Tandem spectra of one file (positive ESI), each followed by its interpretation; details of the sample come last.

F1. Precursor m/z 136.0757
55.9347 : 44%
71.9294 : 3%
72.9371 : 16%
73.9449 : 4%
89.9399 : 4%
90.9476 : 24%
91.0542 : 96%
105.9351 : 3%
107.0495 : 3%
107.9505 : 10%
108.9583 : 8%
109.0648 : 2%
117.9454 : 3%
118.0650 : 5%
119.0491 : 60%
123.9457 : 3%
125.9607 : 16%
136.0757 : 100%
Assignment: Ion formula C8H10NO+; adduct and structure open. Observed at 2.2 min.
Fragment ions: 91.0542 C7H7+; 118.0650 C8H8N+; 119.0491 C8H7O+; 136.0757 precursor

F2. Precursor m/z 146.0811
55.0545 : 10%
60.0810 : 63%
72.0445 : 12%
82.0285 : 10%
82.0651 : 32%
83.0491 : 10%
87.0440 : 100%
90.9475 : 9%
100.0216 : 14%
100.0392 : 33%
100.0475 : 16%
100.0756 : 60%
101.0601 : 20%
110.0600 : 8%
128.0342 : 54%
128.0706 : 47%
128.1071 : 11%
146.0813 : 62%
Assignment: C6H12NO3+; most likely C6H11NO3 as [M+H]+. No structure assigned. Observed at 2.3 min.
Fragment ions: 55.0545 C4H7+; 60.0810 C3H10N+; 72.0445 C3H6NO+; 82.0285 C4H4NO+; 82.0651 C5H8N+; 83.0491 C5H7O+; 87.0440 C4H7O2+; 100.0392 C4H6NO2+; 100.0756 C5H10NO+; 101.0601 C5H9O2+; 110.0600 C6H8NO+; 128.0706 C6H10NO2+; 146.0813 precursor

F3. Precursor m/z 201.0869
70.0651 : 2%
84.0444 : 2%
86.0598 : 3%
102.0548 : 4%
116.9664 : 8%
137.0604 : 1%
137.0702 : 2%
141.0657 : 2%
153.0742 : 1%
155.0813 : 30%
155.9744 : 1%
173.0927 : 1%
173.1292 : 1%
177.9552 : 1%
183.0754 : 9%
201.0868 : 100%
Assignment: Ion formula C8H13N2O4+; adduct and structure open. Class: Carboxylic acids and derivatives. Observed at 2.3 min.
Fragment ions: 70.0651 C4H8N+; 84.0444 C4H6NO+; 86.0598 C4H8NO+; 102.0548 C4H8NO2+; 137.0702 C7H9N2O+; 141.0657 C6H9N2O2+; 155.0813 C7H11N2O2+; 183.0754 C8H11N2O3+; 201.0868 precursor

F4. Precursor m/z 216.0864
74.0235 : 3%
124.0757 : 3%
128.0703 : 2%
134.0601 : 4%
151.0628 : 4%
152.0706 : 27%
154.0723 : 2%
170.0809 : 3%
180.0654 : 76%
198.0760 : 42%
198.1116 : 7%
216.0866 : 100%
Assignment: Ion formula C9H14NO5+; adduct and structure open. Observed at 2.4 min.
Fragment ions: 134.0601 C8H8NO+; 152.0706 C8H10NO2+; 180.0654 C9H10NO3+; 198.0760 C9H12NO4+; 216.0866 precursor

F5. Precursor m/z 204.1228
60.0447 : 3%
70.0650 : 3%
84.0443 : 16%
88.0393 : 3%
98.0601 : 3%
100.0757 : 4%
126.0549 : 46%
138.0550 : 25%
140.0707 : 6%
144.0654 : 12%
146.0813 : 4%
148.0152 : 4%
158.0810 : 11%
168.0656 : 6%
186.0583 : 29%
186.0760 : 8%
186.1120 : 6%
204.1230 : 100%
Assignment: Ion formula C9H18NO4+; adduct and structure open. Observed at 2.0 min.
Fragment ions: 60.0447 C2H6NO+; 70.0650 C4H8N+; 84.0443 C4H6NO+; 88.0393 C3H6NO2+; 98.0601 C5H8NO+; 100.0757 C5H10NO+; 126.0549 C6H8NO2+; 138.0550 C7H8NO2+; 140.0707 C7H10NO2+; 144.0654 C6H10NO3+; 146.0813 C6H12NO3+; 158.0810 C7H12NO3+; 186.1120 C9H16NO3+; 204.1230 precursor

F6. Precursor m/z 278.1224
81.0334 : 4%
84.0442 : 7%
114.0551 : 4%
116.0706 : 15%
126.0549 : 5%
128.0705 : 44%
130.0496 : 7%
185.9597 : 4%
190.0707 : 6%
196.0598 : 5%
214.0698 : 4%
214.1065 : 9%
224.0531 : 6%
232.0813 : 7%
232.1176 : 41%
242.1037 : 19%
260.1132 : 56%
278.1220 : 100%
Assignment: C11H20NO7+; most likely C11H19NO7 as [M+H]+. No structure assigned. Class: Carboxylic acids and derivatives. Observed at 2.1 min.
Fragment ions: 81.0334 C5H5O+; 84.0442 C4H6NO+; 114.0551 C5H8NO2+; 116.0706 C5H10NO2+; 126.0549 C6H8NO2+; 128.0705 C6H10NO2+; 130.0496 C5H8NO3+; 190.0707 C7H12NO5+; 196.0598 C9H10NO4+; 214.1065 C10H16NO4+; 232.0813 C9H14NO6+; 232.1176 C10H18NO5+; 260.1132 C11H18NO6+; 278.1220 precursor
Possible structures for C11H19NO7 [M+H]+ (probability): N-(1-Deoxy-1-fructosyl)proline, O=C(O)C1CCCN1CC1(O)OC(CO)C(O)C1O: 26%; O=C(O)C1CCCN1CC1(O)OCC(O)C(O)C1O: 16%; O=C(OCC1OC(O)C(O)C(O)C1O)C1CCCN1: 4%; O=CC(O)C(O)C(O)C(O)CN1CCCC1C(=O)O (in silico): 4%; something else: 50%

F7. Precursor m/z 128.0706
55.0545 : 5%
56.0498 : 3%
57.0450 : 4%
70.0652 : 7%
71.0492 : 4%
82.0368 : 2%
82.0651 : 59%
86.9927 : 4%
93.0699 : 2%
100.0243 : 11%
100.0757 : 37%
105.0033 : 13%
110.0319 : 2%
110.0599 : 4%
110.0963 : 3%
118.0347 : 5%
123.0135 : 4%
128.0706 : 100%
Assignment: Ion formula C6H10NO2+; adduct and structure open. Class: Carboxylic acids and derivatives. Observed at 1.9 min.
Fragment ions: 55.0545 C4H7+; 56.0498 C3H6N+; 70.0652 C4H8N+; 71.0492 C4H7O+; 82.0651 C5H8N+; 100.0757 C5H10NO+; 110.0599 C6H8NO+; 128.0706 precursor

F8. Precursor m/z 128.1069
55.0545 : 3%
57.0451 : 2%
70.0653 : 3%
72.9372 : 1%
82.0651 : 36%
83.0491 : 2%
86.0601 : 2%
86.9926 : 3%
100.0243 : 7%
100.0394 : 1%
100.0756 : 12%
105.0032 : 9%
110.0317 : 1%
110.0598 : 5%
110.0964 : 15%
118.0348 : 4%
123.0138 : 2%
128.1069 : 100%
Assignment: Ion formula C7H14NO+; adduct and structure open. Observed at 2.0 min.
Fragment ions: 55.0545 C4H7+; 70.0653 C4H8N+; 82.0651 C5H8N+; 83.0491 C5H7O+; 86.0601 C4H8NO+; 100.0756 C5H10NO+; 110.0964 C7H12N+; 128.1069 precursor
Possible structures for C7H13NO [M+H]+ (probability): 3-imino-5-methylhexan-2-one, CC(=O)C(=N)CC(C)C: 11%; 1-(pyrrolidin-1-yl)propan-2-one, CC(=O)CN1CCCC1: 3%; something else: 86%

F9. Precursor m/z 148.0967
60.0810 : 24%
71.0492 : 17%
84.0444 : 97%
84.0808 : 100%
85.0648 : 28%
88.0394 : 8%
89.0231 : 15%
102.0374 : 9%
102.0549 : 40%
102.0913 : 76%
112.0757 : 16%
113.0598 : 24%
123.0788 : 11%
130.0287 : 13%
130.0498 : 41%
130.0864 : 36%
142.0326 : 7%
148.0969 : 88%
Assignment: Ion formula C6H14NO3+; adduct and structure open. Class: Carboxylic acids and derivatives. Observed at 2.1 min.
Fragment ions: 60.0810 C3H10N+; 71.0492 C4H7O+; 84.0444 C4H6NO+; 84.0808 C5H10N+; 85.0648 C5H9O+; 88.0394 C3H6NO2+; 89.0231 C3H5O3+; 102.0549 C4H8NO2+; 102.0913 C5H12NO+; 112.0757 C6H10NO+; 113.0598 C6H9O2+; 130.0864 C6H12NO2+; 148.0969 precursor

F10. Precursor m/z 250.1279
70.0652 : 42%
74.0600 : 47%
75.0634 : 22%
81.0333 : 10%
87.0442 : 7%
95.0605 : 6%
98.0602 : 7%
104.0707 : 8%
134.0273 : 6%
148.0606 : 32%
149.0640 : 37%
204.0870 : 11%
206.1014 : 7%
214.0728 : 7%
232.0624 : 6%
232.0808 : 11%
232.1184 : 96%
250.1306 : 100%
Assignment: No confident match or formula. Observed at 2.1 min.

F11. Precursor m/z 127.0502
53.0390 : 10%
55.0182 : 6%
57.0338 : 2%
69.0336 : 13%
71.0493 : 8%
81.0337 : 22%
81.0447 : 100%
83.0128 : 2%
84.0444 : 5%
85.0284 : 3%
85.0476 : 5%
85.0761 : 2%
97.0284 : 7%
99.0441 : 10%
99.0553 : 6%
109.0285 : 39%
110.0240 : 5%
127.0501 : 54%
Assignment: C5H7N2O2+; most likely C5H6N2O2 as [M+H]+. No structure assigned. Observed at 1.9 min.
Fragment ions: 53.0390 C4H5+; 55.0182 C3H3O+; 69.0336 C4H5O+; 71.0493 C4H7O+; 81.0447 C4H5N2+; 84.0444 C4H6NO+; 99.0553 C4H7N2O+; 110.0240 C5H4NO2+; 127.0501 precursor
Possible structures for C5H6N2O2 [M+H]+ (probability): 4-imidazoleacetic acid, O=C(O)Cc1cnc[nH]1: 36%; 4,5-dihydropyrimidine-4-carboxylic acid, O=C(O)C1CC=NC=N1: 7%; something else: 57%

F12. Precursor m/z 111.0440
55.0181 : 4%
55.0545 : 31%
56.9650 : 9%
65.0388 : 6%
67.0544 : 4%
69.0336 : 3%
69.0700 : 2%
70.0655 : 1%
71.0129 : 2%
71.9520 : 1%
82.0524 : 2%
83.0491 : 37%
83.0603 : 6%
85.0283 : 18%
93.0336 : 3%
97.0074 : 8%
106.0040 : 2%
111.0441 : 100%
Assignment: Ion formula C6H7O2+; adduct and structure open. Observed at 2.1 min.
Fragment ions: 55.0181 C3H3O+; 55.0545 C4H7+; 65.0388 C5H5+; 67.0544 C5H7+; 69.0336 C4H5O+; 71.0129 C3H3O2+; 83.0491 C5H7O+; 85.0283 C4H5O2+; 93.0336 C6H5O+; 111.0441 precursor

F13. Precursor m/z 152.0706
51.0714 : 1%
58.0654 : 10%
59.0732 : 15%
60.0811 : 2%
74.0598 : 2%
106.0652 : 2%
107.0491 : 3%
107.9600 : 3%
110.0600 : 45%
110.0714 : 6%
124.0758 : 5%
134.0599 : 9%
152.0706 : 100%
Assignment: Ion formula C8H10NO2+; adduct and structure open. Observed at 2.2 min.
Fragment ions: 106.0652 C7H8N+; 107.0491 C7H7O+; 110.0600 C6H8NO+; 124.0758 C7H10NO+; 134.0599 C8H8NO+; 152.0706 precursor

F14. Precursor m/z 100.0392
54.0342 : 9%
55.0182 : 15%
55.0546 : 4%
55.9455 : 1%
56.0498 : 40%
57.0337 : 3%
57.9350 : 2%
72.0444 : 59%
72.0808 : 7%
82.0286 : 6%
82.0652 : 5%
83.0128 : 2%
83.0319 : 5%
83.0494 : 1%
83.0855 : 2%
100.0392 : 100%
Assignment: C4H6NO2+; most likely C4H5NO2 as [M+H]+. No structure assigned. Observed at 2.4 min.
Fragment ions: 54.0342 C3H4N+; 55.0182 C3H3O+; 56.0498 C3H6N+; 57.0337 C3H5O+; 72.0444 C3H6NO+; 82.0286 C4H4NO+; 100.0392 precursor
Possible structures for C4H5NO2 [M+H]+ (probability): Succinimide, O=C1CCC(=O)N1: 34%; 5-iminooxolan-2-one, N=C1CCC(=O)O1: 12%; something else: 54%

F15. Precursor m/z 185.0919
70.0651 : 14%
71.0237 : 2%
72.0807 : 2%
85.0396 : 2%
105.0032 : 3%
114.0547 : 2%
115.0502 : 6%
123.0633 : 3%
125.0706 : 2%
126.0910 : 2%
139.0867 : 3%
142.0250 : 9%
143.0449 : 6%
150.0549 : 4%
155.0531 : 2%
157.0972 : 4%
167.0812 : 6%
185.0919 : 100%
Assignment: Ion formula C8H13N2O3+; adduct and structure open. Observed at 2.1 min.
Fragment ions: 70.0651 C4H8N+; 71.0237 C2H3N2O+; 72.0807 C4H10N+; 85.0396 C3H5N2O+; 114.0547 C5H8NO2+; 115.0502 C4H7N2O2+; 125.0706 C6H9N2O+; 126.0910 C7H12NO+; 139.0867 C7H11N2O+; 143.0449 C5H7N2O3+; 150.0549 C8H8NO2+; 157.0972 C7H13N2O2+; 167.0812 C8H11N2O2+; 185.0919 precursor

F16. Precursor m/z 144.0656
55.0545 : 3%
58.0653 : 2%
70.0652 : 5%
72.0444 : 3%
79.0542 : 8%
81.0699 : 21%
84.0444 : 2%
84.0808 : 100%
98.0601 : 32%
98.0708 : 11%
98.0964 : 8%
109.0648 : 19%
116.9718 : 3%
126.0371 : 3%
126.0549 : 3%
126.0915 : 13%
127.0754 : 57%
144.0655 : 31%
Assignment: Ion formula C6H10NO3+; adduct and structure open. Observed at 2.2 min.
Fragment ions: 70.0652 C4H8N+; 98.0601 C5H8NO+; 144.0655 precursor

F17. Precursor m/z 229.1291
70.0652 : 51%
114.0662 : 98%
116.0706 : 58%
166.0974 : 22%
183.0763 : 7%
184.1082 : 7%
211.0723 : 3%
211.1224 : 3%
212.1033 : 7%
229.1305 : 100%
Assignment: N(delta)-(5-Methyl-4-oxo-2-imidazolin-2-yl)ornithine, C9H16N4O3, [M+H]+, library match (level 2). SMILES CC1N=C(NCCCC(N)C(=O)O)NC1=O The isomer Cc1[nH]c(NCCCC(N)C(=O)O)nc1O fits about as well. Observed at 2.0 min.
Fragment ions: 70.0652 C4H8N+; 114.0662 C4H8N3O+; 116.0706 C5H10NO2+; 166.0974 C8H12N3O+; 184.1082 C8H14N3O2+; 212.1033 C9H14N3O3+; 229.1305 precursor

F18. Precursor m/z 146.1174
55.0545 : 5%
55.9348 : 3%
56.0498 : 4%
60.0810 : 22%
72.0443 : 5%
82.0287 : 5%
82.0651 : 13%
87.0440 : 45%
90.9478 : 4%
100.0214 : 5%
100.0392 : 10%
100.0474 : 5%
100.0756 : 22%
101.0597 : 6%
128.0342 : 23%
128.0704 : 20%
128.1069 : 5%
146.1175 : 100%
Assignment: Ion formula C7H16NO2+; adduct and structure open. Observed at 2.3 min.
Fragment ions: 55.0545 C4H7+; 56.0498 C3H6N+; 60.0810 C3H10N+; 72.0443 C3H6NO+; 82.0651 C5H8N+; 87.0440 C4H7O2+; 100.0756 C5H10NO+; 101.0597 C5H9O2+; 128.1069 C7H14NO+; 146.1175 precursor

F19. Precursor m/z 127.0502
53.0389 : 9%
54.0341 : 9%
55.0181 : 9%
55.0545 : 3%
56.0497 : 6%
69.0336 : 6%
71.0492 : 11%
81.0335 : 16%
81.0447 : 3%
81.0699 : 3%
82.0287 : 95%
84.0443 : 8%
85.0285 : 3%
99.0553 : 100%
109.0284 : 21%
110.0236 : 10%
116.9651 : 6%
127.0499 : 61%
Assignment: C5H7N2O2+; most likely C5H6N2O2 as [M+H]+. No structure assigned. Observed at 2.3 min.
Fragment ions: 53.0389 C4H5+; 54.0341 C3H4N+; 55.0181 C3H3O+; 56.0497 C3H6N+; 69.0336 C4H5O+; 71.0492 C4H7O+; 82.0287 C4H4NO+; 84.0443 C4H6NO+; 99.0553 C4H7N2O+; 110.0236 C5H4NO2+; 127.0499 precursor

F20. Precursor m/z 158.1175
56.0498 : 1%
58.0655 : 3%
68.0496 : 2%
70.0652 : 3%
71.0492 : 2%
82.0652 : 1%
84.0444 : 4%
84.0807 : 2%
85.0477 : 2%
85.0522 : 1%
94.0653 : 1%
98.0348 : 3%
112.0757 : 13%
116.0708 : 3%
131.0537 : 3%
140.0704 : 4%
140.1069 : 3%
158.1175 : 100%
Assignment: C8H16NO2+; most likely C8H15NO2 as [M+H]+. No structure assigned. Observed at 1.8 min.
Fragment ions: 56.0498 C3H6N+; 58.0655 C3H8N+; 68.0496 C4H6N+; 70.0652 C4H8N+; 71.0492 C4H7O+; 82.0652 C5H8N+; 84.0444 C4H6NO+; 84.0807 C5H10N+; 94.0653 C6H8N+; 112.0757 C6H10NO+; 116.0708 C5H10NO2+; 140.1069 C8H14NO+; 158.1175 precursor

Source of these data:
Organism or sample type: Homo sapiens
Material: stool
Treatment: vegan diet
Method: LC-MS/MS positive, data-dependent MS2 setting IE1
Extract: wet
Project: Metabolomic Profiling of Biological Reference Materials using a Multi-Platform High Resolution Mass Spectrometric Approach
Keywords: Metabolomics, Biofluid
Accession: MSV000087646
